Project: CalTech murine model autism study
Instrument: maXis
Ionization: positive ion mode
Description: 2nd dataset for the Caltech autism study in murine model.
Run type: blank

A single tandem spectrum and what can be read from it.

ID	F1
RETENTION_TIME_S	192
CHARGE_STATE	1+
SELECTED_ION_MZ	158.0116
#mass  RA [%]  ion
82.012  7
83.941  6
95.083  7
97.968  9
98.058  7
98.976  100  H3O4S+ (C2H5NO lost)
99.980  10
116.983  13
119.028  14
125.005  8
131.072  6
134.992  12
141.092  17
143.047  10
148.987  6
ID: The ion is C2H8NO5S+. Another ion of the same compound would help confirm this. Confidence 0.94.
